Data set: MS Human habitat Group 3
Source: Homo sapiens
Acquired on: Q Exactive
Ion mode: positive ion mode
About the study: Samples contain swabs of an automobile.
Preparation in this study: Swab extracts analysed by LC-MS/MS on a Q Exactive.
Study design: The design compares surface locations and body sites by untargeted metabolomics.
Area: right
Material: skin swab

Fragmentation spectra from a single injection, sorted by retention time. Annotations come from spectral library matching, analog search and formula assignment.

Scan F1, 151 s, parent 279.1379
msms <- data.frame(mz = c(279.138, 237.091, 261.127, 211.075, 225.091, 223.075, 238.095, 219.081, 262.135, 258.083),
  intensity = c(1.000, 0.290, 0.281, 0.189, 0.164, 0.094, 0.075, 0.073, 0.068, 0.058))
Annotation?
The ion is C19H19O2+. Confidence 1.00.
Fragment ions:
  279.138 precursor
  262.135 C19H18O+•
  261.127 C19H17O+ (loss of H2O)
  237.091 C16H13O2+ (loss of C3H6)
  225.091 C15H13O2+ (loss of C4H6)
  223.075 C15H11O2+ (loss of C4H8)
  219.081 C16H11O+ (loss of C3H8O)
  211.075 C14H11O2+ (loss of C5H8)

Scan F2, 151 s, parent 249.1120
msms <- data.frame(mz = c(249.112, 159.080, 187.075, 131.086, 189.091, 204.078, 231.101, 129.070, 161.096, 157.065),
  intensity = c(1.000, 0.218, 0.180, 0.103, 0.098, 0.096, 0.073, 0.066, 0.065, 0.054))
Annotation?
The ion is C14H17O4+. Confidence 1.00.
Fragment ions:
  249.112 precursor
  231.101 C14H15O3+ (loss of H2O)
  204.078 C12H12O3+•
  189.091 C12H13O2+ (loss of C2H4O2)
  187.075 C12H11O2+ (loss of C2H6O2)
  161.096 C11H13O+ (loss of C3H4O3)
  159.080 C11H11O+ (loss of C3H6O3)
  157.065 C11H9O+ (loss of C3H8O3)
  131.086 C10H11+ (loss of C4H6O4)
  129.070 C10H9+ (loss of C4H8O4)

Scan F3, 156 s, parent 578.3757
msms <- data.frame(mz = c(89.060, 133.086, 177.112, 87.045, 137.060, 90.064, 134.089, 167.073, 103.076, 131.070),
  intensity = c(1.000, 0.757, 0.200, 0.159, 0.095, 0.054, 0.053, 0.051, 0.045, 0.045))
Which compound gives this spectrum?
Ion C25H56NO13+, likely [M+NH4]+ of C25H52O13; structure open. Class: Organooxygen compounds. Confidence 1.00.
Fragment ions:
  177.112 C8H17O4+
  137.060 C8H9O2+
  131.070 C6H11O3+
  103.076 C5H11O2+
  89.060 C4H9O2+
  87.045 C4H7O2+
Possible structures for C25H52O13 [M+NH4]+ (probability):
  COCCOCCOCCOCCOCCOCCOCCOCCOCCOCCOCCOCCO (0.30)
  CC(O)COCCOCCOCCOCCOCCOCCOCCOCCOCCOCCOCCO (0.13)
  OCCCOCCOCCOCCOCCOCCOCCOCCOCCOCCOCCOCCO (in silico) (0.04)
  none of these (0.53)

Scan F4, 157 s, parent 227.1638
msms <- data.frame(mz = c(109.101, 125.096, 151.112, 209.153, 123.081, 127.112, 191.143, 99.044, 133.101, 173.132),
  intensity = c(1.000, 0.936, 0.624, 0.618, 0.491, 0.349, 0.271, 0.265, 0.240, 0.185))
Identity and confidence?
Ion C13H23O3+, likely [M+H]+ of C13H22O3; structure open. Confidence 0.90.
Fragment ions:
  209.153 C13H21O2+ (loss of H2O)
  191.143 C13H19O+ (loss of 2 H2O)
  173.132 C13H17+ (loss of 3 H2O)
  151.112 C10H15O+ (loss of C3H8O2)
  127.112 C8H15O+ (loss of C5H8O2)
  125.096 C8H13O+ (loss of C5H10O2)
  123.081 C8H11O+ (loss of C5H12O2)
  109.101 C8H13+ (loss of C5H10O3)
  99.044 C5H7O2+ (loss of C8H16O)
Possible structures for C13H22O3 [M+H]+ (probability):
  6,6-dimethyl-2,5,10-undecanetrione, CC(=O)CCCC(C)(C)C(=O)CCC(C)=O (0.19)
  none of these (0.81)

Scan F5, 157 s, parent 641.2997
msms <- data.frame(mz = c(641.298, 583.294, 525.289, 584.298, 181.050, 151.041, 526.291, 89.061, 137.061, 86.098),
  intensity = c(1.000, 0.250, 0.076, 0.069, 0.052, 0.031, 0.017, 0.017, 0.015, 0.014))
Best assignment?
No annotation.

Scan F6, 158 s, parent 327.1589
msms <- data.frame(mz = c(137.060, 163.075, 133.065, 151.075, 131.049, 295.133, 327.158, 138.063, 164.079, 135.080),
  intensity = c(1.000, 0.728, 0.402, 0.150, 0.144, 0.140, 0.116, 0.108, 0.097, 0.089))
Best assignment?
The ion is C20H23O4+. Confidence 1.00.
Fragment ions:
  327.158 precursor
  295.133 C19H19O3+ (loss of CH4O)
  163.075 C10H11O2+ (loss of C10H12O2)
  151.075 C9H11O2+ (loss of C11H12O2)
  137.060 C8H9O2+ (loss of C12H14O2)
  135.080 C9H11O+ (loss of C11H12O3)
  133.065 C9H9O+ (loss of C11H14O3)
  131.049 C9H7O+ (loss of C11H16O3)

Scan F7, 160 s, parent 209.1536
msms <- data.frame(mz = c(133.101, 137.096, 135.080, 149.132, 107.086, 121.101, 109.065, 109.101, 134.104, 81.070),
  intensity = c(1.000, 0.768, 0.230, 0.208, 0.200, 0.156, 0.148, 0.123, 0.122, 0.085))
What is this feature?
The ion is C13H21O2+. Confidence 1.00.
Fragment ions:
  149.132 C11H17+ (loss of C2H4O2)
  137.096 C9H13O+ (loss of C4H8O)
  135.080 C9H11O+ (loss of C4H10O)
  121.101 C9H13+ (loss of C4H8O2)
  109.101 C8H13+ (loss of C5H8O2)
  109.065 C7H9O+ (loss of C6H12O)
  107.086 C8H11+ (loss of C5H10O2)
  81.070 C6H9+ (loss of C7H12O2)

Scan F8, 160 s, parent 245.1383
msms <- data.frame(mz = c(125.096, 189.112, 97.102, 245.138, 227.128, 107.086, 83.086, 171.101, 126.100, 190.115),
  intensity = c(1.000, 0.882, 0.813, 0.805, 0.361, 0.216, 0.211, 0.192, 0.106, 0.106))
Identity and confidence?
The ion is C12H21O5+. Confidence 0.99.
Fragment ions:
  245.138 precursor
  227.128 C12H19O4+ (loss of H2O)
  189.112 C9H17O4+ (loss of C3H4O)
  171.101 C9H15O3+ (loss of C3H6O2)
  125.096 C8H13O+ (loss of C4H8O4)
  107.086 C8H11+ (loss of C4H10O5)
  97.102 C7H13+ (loss of C5H8O5)
  83.086 C6H11+ (loss of C6H10O5)

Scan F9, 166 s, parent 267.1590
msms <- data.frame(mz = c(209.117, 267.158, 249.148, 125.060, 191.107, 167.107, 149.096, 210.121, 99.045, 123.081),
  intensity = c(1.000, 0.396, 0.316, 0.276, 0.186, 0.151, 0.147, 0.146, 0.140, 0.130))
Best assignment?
The ion is C15H23O4+. Confidence 1.00.
Fragment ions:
  267.158 precursor
  249.148 C15H21O3+ (loss of H2O)
  209.117 C12H17O3+ (loss of C3H6O)
  191.107 C12H15O2+ (loss of C3H8O2)
  167.107 C10H15O2+ (loss of C5H8O2)
  149.096 C10H13O+ (loss of C5H10O3)
  125.060 C7H9O2+ (loss of C8H14O2)
  123.081 C8H11O+ (loss of C7H12O3)
  99.045 C5H7O2+ (loss of C10H16O2)

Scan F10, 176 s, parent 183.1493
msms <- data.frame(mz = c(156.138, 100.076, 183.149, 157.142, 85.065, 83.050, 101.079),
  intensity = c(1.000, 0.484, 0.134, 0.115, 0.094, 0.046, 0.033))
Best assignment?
The ion is C10H19N2O+. Confidence 1.00.
Fragment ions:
  183.149 precursor
  156.138 C9H18NO+ (loss of HCN)
  100.076 C5H10NO+ (loss of C5H9N)
  85.065 C5H9O+ (loss of C5H10N2)
  83.050 C5H7O+ (loss of C5H12N2)

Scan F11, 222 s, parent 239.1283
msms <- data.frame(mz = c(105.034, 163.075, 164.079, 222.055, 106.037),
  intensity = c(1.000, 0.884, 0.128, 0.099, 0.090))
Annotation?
Ion C13H19O4+, likely [M+H]+ of C13H18O4; structure open. Class: Benzene and substituted derivatives. Confidence 0.99.
Fragment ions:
  163.075 C10H11O2+ (loss of C3H8O2)
  105.034 C7H5O+ (loss of C6H14O3)
Possible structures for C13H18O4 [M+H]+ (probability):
  1-(2-hydroxypropoxy)propan-2-yl benzoate, CC(O)COCC(C)OC(=O)c1ccccc1 (0.30)
  3-(3-hydroxypropoxy)propyl benzoate, O=C(OCCCOCCCO)c1ccccc1 (0.12)
  2-(2-hydroxypropoxy)propyl benzoate, CC(O)COC(C)COC(=O)c1ccccc1 (0.06)
  1-(1-hydroxypropan-2-yloxy)propan-2-yl benzoate, CC(CO)OCC(C)OC(=O)c1ccccc1 (0.06)
  2-(1-hydroxypropan-2-yloxy)propyl benzoate, CC(CO)OC(C)COC(=O)c1ccccc1 (0.03)
  none of these (0.43)

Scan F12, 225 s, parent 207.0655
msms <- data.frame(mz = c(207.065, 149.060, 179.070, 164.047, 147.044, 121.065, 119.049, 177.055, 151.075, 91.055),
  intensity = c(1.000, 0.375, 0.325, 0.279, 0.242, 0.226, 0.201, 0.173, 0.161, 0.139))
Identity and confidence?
The ion is C11H11O4+. Confidence 1.00.
Fragment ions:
  207.065 precursor
  179.070 C10H11O3+ (loss of CO)
  177.055 C10H9O3+ (loss of CH2O)
  164.047 C9H8O3+•
  151.075 C9H11O2+ (loss of C2O2)
  149.060 C9H9O2+ (loss of C2H2O2)
  147.044 C9H7O2+ (loss of C2H4O2)
  121.065 C8H9O+ (loss of C3H2O3)
  119.049 C8H7O+ (loss of C3H4O3)
  91.055 C7H7+ (loss of C4H4O4)

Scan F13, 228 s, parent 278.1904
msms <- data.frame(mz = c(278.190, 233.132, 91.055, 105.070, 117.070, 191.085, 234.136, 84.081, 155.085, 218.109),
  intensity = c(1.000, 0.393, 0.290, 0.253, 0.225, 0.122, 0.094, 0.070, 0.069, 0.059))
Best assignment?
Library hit: Amitriptyline; C20H23N; [M+H]+; CN(C)CCC=C1c2ccccc2CCc2ccccc21. (Benzenoids > Dibenzocycloheptenes).
Fragment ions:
  278.190 precursor
  233.132 C18H17+ (loss of C2H7N)
  218.109 C17H14+•
  191.085 C15H11+ (loss of C5H13N)
  155.085 C12H11+ (loss of C8H13N)
  117.070 C9H9+ (loss of C11H15N)
  105.070 C8H9+ (loss of C12H15N)
  91.055 C7H7+ benzyl/tropylium
  84.081 C5H10N+ (loss of C15H14)

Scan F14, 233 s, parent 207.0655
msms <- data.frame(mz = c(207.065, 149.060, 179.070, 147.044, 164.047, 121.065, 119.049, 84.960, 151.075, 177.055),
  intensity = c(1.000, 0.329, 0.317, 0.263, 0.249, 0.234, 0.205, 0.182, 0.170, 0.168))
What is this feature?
The ion is C11H11O4+. Confidence 1.00.
Fragment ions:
  207.065 precursor
  179.070 C10H11O3+ (loss of CO)
  177.055 C10H9O3+ (loss of CH2O)
  164.047 C9H8O3+•
  151.075 C9H11O2+ (loss of C2O2)
  149.060 C9H9O2+ (loss of C2H2O2)
  147.044 C9H7O2+ (loss of C2H4O2)
  121.065 C8H9O+ (loss of C3H2O3)
  119.049 C8H7O+ (loss of C3H4O3)

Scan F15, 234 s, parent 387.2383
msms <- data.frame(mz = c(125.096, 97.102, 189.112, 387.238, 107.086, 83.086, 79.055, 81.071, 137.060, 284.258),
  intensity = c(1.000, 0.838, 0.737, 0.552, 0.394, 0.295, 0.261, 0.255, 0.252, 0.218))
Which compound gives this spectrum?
The ion is C20H35O7+. Confidence 0.97.
Fragment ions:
  387.238 precursor
  189.112 C9H17O4+ (loss of C11H18O3)
  137.060 C8H9O2+
  125.096 C8H13O+
  107.086 C8H11+
  97.102 C7H13+
  83.086 C6H11+
  81.071 C6H9+
  79.055 C6H7+

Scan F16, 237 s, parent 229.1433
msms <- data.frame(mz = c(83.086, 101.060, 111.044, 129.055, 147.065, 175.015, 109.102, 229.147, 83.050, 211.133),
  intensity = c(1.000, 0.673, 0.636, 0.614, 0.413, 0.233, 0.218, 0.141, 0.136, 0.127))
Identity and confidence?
The ion is C12H21O4+. Confidence 1.00.
Fragment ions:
  211.133 C12H19O3+ (loss of H2O)
  147.065 C6H11O4+ (loss of C6H10)
  129.055 C6H9O3+ (loss of C6H12O)
  111.044 C6H7O2+ (loss of C6H14O2)
  109.102 C8H13+ (loss of C4H8O4)
  101.060 C5H9O2+ (loss of C7H12O2)
  83.086 C6H11+ (loss of C6H10O4)
  83.050 C5H7O+ (loss of C7H14O3)

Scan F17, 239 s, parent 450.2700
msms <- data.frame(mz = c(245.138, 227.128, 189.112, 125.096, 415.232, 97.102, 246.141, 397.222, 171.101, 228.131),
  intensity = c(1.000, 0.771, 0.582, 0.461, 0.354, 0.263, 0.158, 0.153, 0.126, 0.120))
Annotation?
Best ion formula, uncertain: C21H40NO9+.
Fragment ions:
  415.232 C21H35O8+ (loss of H2O + NH3)
  397.222 C21H33O7+ (loss of 2 H2O + NH3)
  245.138 C12H21O5+
  227.128 C12H19O4+
  189.112 C9H17O4+
  171.101 C9H15O3+
  125.096 C8H13O+
  97.102 C7H13+

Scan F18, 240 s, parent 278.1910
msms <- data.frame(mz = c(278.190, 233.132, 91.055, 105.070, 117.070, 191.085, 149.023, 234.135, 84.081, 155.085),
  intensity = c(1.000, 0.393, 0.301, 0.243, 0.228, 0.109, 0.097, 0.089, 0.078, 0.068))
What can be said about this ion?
The ion is C20H24N+. Class: Dibenzocycloheptenes. Confidence 1.00.
Fragment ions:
  278.190 precursor
  233.132 C18H17+ (loss of C2H7N)
  191.085 C15H11+ (loss of C5H13N)
  155.085 C12H11+ (loss of C8H13N)
  117.070 C9H9+ (loss of C11H15N)
  105.070 C8H9+ (loss of C12H15N)
  91.055 C7H7+ (loss of C13H17N)
  84.081 C5H10N+ (loss of C15H14)

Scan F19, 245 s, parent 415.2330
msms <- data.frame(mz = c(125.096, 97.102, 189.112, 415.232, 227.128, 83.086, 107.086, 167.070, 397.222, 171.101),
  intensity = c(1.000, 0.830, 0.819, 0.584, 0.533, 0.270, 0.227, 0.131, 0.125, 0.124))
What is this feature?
The ion is C21H35O8+. Confidence 0.94.
Fragment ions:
  415.232 precursor
  397.222 C21H33O7+ (loss of H2O)
  227.128 C12H19O4+ (loss of C9H16O4)
  189.112 C9H17O4+
  171.101 C9H15O3+
  167.070 C9H11O3+
  125.096 C8H13O+
  107.086 C8H11+
  97.102 C7H13+
  83.086 C6H11+

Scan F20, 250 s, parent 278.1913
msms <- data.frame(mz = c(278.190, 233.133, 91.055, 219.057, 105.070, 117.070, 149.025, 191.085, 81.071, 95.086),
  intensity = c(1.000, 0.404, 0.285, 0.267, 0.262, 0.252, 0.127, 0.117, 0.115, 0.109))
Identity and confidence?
The ion is C20H24N+. Confidence 1.00.
Fragment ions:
  278.190 precursor
  233.133 C18H17+ (loss of C2H7N)
  191.085 C15H11+ (loss of C5H13N)
  117.070 C9H9+ (loss of C11H15N)
  105.070 C8H9+ (loss of C12H15N)
  95.086 C7H11+ (loss of C13H13N)
  91.055 C7H7+ (loss of C13H17N)
  81.071 C6H9+ (loss of C14H15N)

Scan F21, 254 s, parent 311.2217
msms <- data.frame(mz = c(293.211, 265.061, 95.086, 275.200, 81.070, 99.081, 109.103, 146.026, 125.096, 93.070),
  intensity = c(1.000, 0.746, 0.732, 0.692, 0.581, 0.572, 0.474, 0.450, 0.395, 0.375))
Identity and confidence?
The ion is C18H31O4+. Confidence 1.00.
Fragment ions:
  293.211 C18H29O3+ (loss of H2O)
  275.200 C18H27O2+ (loss of 2 H2O)
  125.096 C8H13O+ (loss of C10H18O3)
  99.081 C6H11O+
  95.086 C7H11+
  93.070 C7H9+
  81.070 C6H9+

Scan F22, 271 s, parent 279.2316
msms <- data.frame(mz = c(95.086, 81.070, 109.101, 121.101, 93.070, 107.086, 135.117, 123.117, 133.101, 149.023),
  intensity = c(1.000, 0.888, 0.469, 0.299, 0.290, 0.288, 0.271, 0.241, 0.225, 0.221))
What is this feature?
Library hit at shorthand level: FA 18:3 | C18H30O2 | [M+H]+. The chain is known only by its carbons and double bonds. Class: fatty acid.
Fragment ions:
  135.117 C10H15+ (loss of C8H16O2)
  123.117 C9H15+ (loss of C9H16O2)
  121.101 C9H13+ (loss of C9H18O2)
  109.101 C8H13+ (loss of C10H18O2)
  107.086 C8H11+ (loss of C10H20O2)
  95.086 C7H11+ (loss of C11H20O2)
  93.070 C7H9+ (loss of C11H22O2)
  81.070 C6H9+ (loss of C12H22O2)

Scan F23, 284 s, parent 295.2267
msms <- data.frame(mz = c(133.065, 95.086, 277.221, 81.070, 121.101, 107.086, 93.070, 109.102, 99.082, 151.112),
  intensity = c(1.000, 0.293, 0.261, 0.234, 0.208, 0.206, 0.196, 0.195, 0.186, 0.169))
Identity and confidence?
The ion is C18H31O3+. Confidence 1.00.
Fragment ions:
  151.112 C10H15O+ (loss of C8H16O2)
  133.065 C9H9O+ (loss of C9H22O2)
  121.101 C9H13+ (loss of C9H18O3)
  109.102 C8H13+ (loss of C10H18O3)
  107.086 C8H11+ (loss of C10H20O3)
  95.086 C7H11+
  93.070 C7H9+
  81.070 C6H9+

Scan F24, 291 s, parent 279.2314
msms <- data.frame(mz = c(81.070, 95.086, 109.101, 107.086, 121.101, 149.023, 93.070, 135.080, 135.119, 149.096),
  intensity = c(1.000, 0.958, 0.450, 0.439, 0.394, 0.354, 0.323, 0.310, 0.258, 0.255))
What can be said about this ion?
[M+H]+ of FA 18:3, C18H30O2; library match, given at the level the spectrum supports. Double-bond position and branching are not determined. Class: fatty acid.
Fragment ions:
  149.096 C10H13O+ (loss of C8H18O)
  135.080 C9H11O+ (loss of C9H20O)
  121.101 C9H13+ (loss of C9H18O2)
  109.101 C8H13+ (loss of C10H18O2)
  107.086 C8H11+ (loss of C10H20O2)
  95.086 C7H11+ (loss of C11H20O2)
  93.070 C7H9+ (loss of C11H22O2)
  81.070 C6H9+ (loss of C12H22O2)

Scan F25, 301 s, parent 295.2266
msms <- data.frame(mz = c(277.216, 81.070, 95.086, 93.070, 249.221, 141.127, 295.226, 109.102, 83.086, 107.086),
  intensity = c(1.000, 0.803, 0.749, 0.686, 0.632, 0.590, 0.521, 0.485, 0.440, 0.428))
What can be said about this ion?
The ion is C18H31O3+. Confidence 1.00.
Fragment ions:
  295.226 precursor
  277.216 C18H29O2+ (loss of H2O)
  249.221 C17H29O+ (loss of CH2O2)
  141.127 C9H17O+ (loss of C9H14O2)
  109.102 C8H13+ (loss of C10H18O3)
  107.086 C8H11+ (loss of C10H20O3)
  95.086 C7H11+
  93.070 C7H9+
  83.086 C6H11+
  81.070 C6H9+

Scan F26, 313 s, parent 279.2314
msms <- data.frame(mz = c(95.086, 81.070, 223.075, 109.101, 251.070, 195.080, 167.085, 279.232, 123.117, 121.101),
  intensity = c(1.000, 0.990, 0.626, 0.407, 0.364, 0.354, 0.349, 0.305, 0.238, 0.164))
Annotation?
The ion is C18H31O2+. Confidence 1.00.
Fragment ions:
  279.232 precursor
  123.117 C9H15+ (loss of C9H16O2)
  121.101 C9H13+ (loss of C9H18O2)
  109.101 C8H13+ (loss of C10H18O2)
  95.086 C7H11+ (loss of C11H20O2)
  81.070 C6H9+ (loss of C12H22O2)

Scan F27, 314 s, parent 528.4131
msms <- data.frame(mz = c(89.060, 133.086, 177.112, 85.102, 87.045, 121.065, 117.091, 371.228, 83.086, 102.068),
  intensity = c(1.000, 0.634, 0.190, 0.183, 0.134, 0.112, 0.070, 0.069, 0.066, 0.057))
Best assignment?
Ion C26H58NO9+, likely [M+NH4]+ of C26H54O9; structure open. Class: Organooxygen compounds. Confidence 0.97.
Fragment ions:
  371.228 C16H35O9+ (loss of C10H23N)
  177.112 C8H17O4+
  121.065 C8H9O+
  117.091 C6H13O2+
  89.060 C4H9O2+
  87.045 C4H7O2+
  85.102 C6H13+
  83.086 C6H11+
Possible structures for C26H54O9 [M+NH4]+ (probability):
  CCCCCCCCCCOCCOCCOCCOCCOCCOCCOCCOCCO (0.46)
  CC(C)CCCCCCCOCCOCCOCCOCCOCCOCCOCCOCCO (0.05)
  none of these (0.49)

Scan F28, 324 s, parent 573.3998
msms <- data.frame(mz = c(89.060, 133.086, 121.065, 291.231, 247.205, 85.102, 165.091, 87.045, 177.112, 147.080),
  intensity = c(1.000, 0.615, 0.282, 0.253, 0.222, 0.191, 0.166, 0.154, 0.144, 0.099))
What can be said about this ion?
The ion is C31H57O9+. Class: Phenol ethers. Confidence 0.97.
Fragment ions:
  291.231 C19H31O2+
  247.205 C17H27O+
  165.091 C10H13O2+
  147.080 C10H11O+
  121.065 C8H9O+
  87.045 C4H7O2+
  85.102 C6H13+

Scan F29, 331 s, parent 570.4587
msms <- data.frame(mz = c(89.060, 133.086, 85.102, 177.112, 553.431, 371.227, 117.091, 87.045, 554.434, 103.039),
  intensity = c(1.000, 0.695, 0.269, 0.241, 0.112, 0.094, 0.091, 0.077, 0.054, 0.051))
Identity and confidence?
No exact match. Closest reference: Polidocanol, CCCCCCCCCCCCOCCOCCOCCOCCOCCOCCOCCOCCOCCO ([M+NH4]+ 600.4681), shifted by -30.0106 (-CH2O). Ion C29H64NO9+, neutral C29H60O9. The link is tentative.
Fragment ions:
  553.431 C29H61O9+ (loss of NH3)
  371.227 C16H35O9+ (loss of C13H29N)
  177.112 C8H17O4+
  117.091 C6H13O2+
  89.060 C4H9O2+
  87.045 C4H7O2+
  85.102 C6H13+

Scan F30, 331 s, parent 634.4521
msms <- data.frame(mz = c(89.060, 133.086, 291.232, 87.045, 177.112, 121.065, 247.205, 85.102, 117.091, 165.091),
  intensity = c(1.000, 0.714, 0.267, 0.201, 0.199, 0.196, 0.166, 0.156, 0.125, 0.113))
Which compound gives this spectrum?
Formula C33H60O10, ion [M+NH4]+. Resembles Nonoxynol-9 (CCCCCCCCCc1ccc(OCCOCCOCCOCCOCCOCCOCCOCCOCCO)cc1) but not peak for peak; possibly an isomer. (Benzenoids / Phenol ethers).
Fragment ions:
  291.232 C19H31O2+
  247.205 C17H27O+
  177.112 C8H17O4+
  165.091 C10H13O2+
  121.065 C8H9O+
  89.060 C4H9O2+
  87.045 C4H7O2+
  85.102 C6H13+
